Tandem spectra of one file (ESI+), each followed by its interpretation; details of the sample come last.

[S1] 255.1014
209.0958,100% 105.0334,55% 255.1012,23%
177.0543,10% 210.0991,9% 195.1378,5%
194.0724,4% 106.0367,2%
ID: Level 2: Ketoprofen | C16H14O3 | [M+H]+ | CC(C(=O)O)c1cccc(C(=O)c2ccccc2)c1. (Benzenoids > Benzene and substituted derivatives). Elutes at 299 s.
Assigned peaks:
- 255.1012: precursor
- 209.0958: C15H13O+ (loss of CH2O2)
- 177.0543: C10H9O3+ (piece *C(=O)c1cccc(C(C)C(=O)O)c1)
- 105.0334: C7H5O+ benzoyl

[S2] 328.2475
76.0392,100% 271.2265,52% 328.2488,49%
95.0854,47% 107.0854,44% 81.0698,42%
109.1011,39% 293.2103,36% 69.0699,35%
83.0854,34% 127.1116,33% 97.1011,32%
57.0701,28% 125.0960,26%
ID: Composition C18H34NO4+; not identified further. Class: Carboxylic acids and derivatives. (p = 1.00). Elutes at 294 s.
Assigned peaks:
- 328.2488: precursor
- 293.2103: C18H29O3+ (loss of H2O + NH3)
- 271.2265: C16H31O3+ (loss of C2H3NO)
- 127.1116: C8H15O+
- 125.0960: C8H13O+
- 109.1011: C8H13+
- 107.0854: C8H11+
- 97.1011: C7H13+
- 95.0854: C7H11+
- 83.0854: C6H11+
- 81.0698: C6H9+
- 76.0392: C2H6NO2+
- 69.0699: C5H9+
- 57.0701: C4H9+

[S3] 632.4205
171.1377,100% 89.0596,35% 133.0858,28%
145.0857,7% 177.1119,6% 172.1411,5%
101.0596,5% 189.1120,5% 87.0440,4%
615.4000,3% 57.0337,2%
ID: Likely formula C29H58O13 ([M+NH4]+, ion C29H62NO13+). Class: Glycerolipids. (p = 0.98). Elutes at 315 s.
Chance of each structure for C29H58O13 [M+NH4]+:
- CCCCCCCC(=O)OCCOCCOCCOCCOCCOCC(O)COCCOCCOCCOCCO (in silico) (0.09)
- CCCCCCCC(=O)OCCOCCOCCOCCOCCOCCOCCOCCOCCOCC(O)CO (in silico) (0.06)
- none of these (0.85)
Assigned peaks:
- 189.1120: C9H17O4+
- 177.1119: C8H17O4+
- 171.1377: C10H19O2+
- 145.0857: C7H13O3+
- 133.0858: C6H13O3+
- 101.0596: C5H9O2+
- 89.0596: C4H9O2+

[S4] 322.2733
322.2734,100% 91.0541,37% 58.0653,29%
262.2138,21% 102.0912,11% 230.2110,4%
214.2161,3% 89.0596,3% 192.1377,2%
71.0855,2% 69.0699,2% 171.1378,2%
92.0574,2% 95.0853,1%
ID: Composition C20H36NO2+; not identified further. (p = 0.98). Elutes at 313 s.
Assigned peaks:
- 322.2734: precursor
- 230.2110: C13H28NO2+ (loss of C7H8)
- 214.2161: C13H28NO+ (loss of C7H8O)
- 192.1377: C12H18NO+ (loss of C8H18O)
- 171.1378: C10H19O2+ (loss of C10H17N)
- 91.0541: C7H7+
- 71.0855: C5H11+
- 69.0699: C5H9+

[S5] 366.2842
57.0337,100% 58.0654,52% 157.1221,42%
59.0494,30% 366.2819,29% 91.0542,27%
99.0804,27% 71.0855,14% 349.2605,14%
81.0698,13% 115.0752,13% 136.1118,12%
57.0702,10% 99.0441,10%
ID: Best ion formula, uncertain: C18H40NO6+. (p = 0.86). Elutes at 305 s.
Assigned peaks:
- 366.2819: precursor
- 157.1221: C9H17O2+
- 136.1118: C9H14N+
- 115.0752: C6H11O2+
- 99.0804: C6H11O+
- 99.0441: C5H7O2+
- 91.0542: C7H7+
- 81.0698: C6H9+
- 71.0855: C5H11+
- 59.0494: C3H7O+
- 58.0654: C3H8N+
- 57.0702: C4H9+
- 57.0337: C3H5O+

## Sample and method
Source given for the study: built environment
MS platform: Q Exactive
Run details: surface location: building_door_handle; setting: teaching building; extract: 50% ethanol; method: C18 positive ESI Q Exactive Plus; material: metal surface swab
Title: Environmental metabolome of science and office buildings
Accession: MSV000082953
